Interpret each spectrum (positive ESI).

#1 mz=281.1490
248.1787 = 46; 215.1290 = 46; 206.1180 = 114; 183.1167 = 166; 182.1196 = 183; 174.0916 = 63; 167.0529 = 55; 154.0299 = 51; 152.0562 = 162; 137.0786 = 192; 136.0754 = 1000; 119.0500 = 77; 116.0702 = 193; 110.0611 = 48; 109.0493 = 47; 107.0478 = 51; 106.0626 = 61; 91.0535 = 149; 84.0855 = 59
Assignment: Likely formula C14H20N2O4 ([M+H]+, ion C14H21N2O4+). Class: Carboxylic acids and derivatives. Observed at 46 s.
Peaks: m/z 91.0535 C7H7+ | m/z 109.0493 C3H9O4+ | m/z 116.0702 C5H10NO2+ | m/z 136.0754 C8H10NO+ | m/z 174.0916 C11H12NO+ | m/z 206.1180 C12H16NO2+
Chance of each structure for C14H20N2O4 [M+H]+: Tyrosyl-Valine, CC(C)C(NC(=O)C(N)Cc1ccc(O)cc1)C(=O)O (0.09) | CCCC(NC(=O)C(N)Cc1ccc(O)cc1)C(=O)O (in silico) (0.06) | something else (0.85)

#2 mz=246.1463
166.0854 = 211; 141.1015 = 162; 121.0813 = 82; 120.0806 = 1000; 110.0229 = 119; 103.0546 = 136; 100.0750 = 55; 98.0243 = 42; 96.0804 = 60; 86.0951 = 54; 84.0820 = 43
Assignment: Likely formula C10H19N3O4 ([M+H]+, ion C10H20N3O4+). Class: Carboxylic acids and derivatives. Observed at 31 s.
Peaks: m/z 96.0804 C6H10N+ | m/z 98.0243 C4H4NO2+ | m/z 100.0750 C5H10NO+ | m/z 103.0546 C8H7+ | m/z 110.0229 C5H4NO2+ | m/z 120.0806 C8H10N+ | m/z 141.1015 C7H13N2O+ | m/z 166.0854 C9H12NO2+
Chance of each structure for C10H19N3O4 [M+H]+: Asn-Leu, CC(C)CC(NC(=O)C(N)CC(N)=O)C(=O)O (0.27) | something else (0.73)

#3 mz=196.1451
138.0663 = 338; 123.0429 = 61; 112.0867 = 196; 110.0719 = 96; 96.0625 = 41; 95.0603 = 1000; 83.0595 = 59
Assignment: Likely formula C10H17N3O ([M+H]+, ion C10H18N3O+). Observed at 43 s.
Peaks: m/z 83.0595 C4H7N2+ | m/z 95.0603 C5H7N2+ | m/z 110.0719 C5H8N3+ | m/z 112.0867 C5H10N3+ | m/z 138.0663 C6H8N3O+

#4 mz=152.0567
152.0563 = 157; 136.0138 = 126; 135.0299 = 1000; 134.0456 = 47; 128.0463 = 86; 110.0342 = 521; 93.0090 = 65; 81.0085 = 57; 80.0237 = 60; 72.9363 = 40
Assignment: Composition C5H6N5O+; not identified further. Class: Imidazopyrimidines. Observed at 22 s.
Peaks: m/z 80.0237 C3H2N3+ | m/z 81.0085 C3HN2O+ | m/z 93.0090 C4HN2O+ | m/z 110.0342 C4H4N3O+ | m/z 134.0456 C5H4N5+ | m/z 135.0299 C5H3N4O+ | m/z 152.0563 C5H6N5O+ precursor

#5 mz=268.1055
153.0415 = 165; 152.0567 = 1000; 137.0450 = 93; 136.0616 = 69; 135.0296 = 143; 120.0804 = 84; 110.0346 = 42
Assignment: Likely formula C10H13N5O4 ([M+H]+, ion C10H14N5O4+). Observed at 26 s.
Peaks: m/z 110.0346 C4H4N3O+ | m/z 120.0804 C8H10N+ | m/z 135.0296 C5H3N4O+ | m/z 136.0616 C5H6N5+ | m/z 137.0450 C5H5N4O+ | m/z 152.0567 C5H6N5O+ | m/z 153.0415 C7H7NO3+•

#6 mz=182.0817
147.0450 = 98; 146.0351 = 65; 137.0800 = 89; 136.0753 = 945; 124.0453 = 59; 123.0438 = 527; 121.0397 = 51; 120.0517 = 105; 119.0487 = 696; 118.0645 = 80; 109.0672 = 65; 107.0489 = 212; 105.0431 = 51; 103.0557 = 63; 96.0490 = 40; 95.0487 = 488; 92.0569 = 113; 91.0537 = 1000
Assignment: Putatively Tyrosine (C9H11NO3, [M+H]+): NC(Cc1ccc(O)cc1)C(=O)O. Compound class: Carboxylic acids and derivatives. Observed at 19 s.
Peaks: m/z 91.0537 C7H7+ benzyl/tropylium | m/z 95.0487 C6H7O+ (*c1ccc(O)cc1) | m/z 107.0489 C7H7O+ hydroxybenzyl | m/z 118.0645 C8H8N+ | m/z 119.0487 C8H7O+ | m/z 123.0438 C7H7O2+ | m/z 136.0753 C8H10NO+ tyrosine immonium

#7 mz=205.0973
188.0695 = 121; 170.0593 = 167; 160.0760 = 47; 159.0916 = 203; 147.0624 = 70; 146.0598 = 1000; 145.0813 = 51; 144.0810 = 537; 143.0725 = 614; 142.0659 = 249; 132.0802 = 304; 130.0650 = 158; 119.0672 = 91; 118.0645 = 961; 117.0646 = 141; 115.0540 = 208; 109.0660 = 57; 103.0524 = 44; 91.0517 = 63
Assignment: Neutral formula C11H12N2O2 ([M+H]+); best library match Tryptophan, SMILES NC(Cc1c[nH]c2ccccc12)C(=O)O. Belongs to Organoheterocyclic compounds > Indoles and derivatives. Observed at 53 s.
Peaks: m/z 115.0540 C9H7+ | m/z 118.0645 C8H8N+ (*c1c[nH]c2ccccc12) | m/z 130.0650 C9H8N+ indolylmethyl (quinolinium) | m/z 132.0802 C9H10N+ (*Cc1c[nH]c2ccccc12) | m/z 142.0659 C10H8N+ | m/z 143.0725 C10H9N+• | m/z 144.0810 C10H10N+ | m/z 146.0598 C9H8NO+ | m/z 159.0916 C10H11N2+ tryptophan immonium | m/z 170.0593 C11H8NO+ | m/z 188.0695 C11H10NO2+

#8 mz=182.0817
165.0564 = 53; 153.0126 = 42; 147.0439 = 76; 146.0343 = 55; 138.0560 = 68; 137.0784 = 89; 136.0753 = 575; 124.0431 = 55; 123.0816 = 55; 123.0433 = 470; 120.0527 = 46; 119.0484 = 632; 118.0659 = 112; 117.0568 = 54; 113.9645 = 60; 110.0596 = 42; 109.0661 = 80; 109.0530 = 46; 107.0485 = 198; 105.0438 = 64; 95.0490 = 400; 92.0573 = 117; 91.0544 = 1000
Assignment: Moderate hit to Tyrosine, c1(O)ccc(CC(N)C(=O)O)cc1; C9H11NO3 as [M+H]+. The formula is firmer than the structure. Belongs to Organic acids and derivatives / Carboxylic acids and derivatives. Observed at 18 s.
Peaks: m/z 91.0544 C7H7+ | m/z 95.0490 C6H7O+ | m/z 107.0485 C7H7O+ | m/z 118.0659 C8H8N+ | m/z 119.0484 C8H7O+ | m/z 123.0433 C7H7O2+ | m/z 136.0753 C8H10NO+ | m/z 147.0439 C9H7O2+

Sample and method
Organism or sample type: Homo sapiens
Acquired on: maXis
Preparation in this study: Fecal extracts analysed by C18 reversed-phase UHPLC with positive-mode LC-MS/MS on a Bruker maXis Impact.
This injection: time: baseline; material: feces; treatment: baseline before ketone supplementation; method: C18 RP-UHPLC, positive mode, Bruker maXis Impact
Project: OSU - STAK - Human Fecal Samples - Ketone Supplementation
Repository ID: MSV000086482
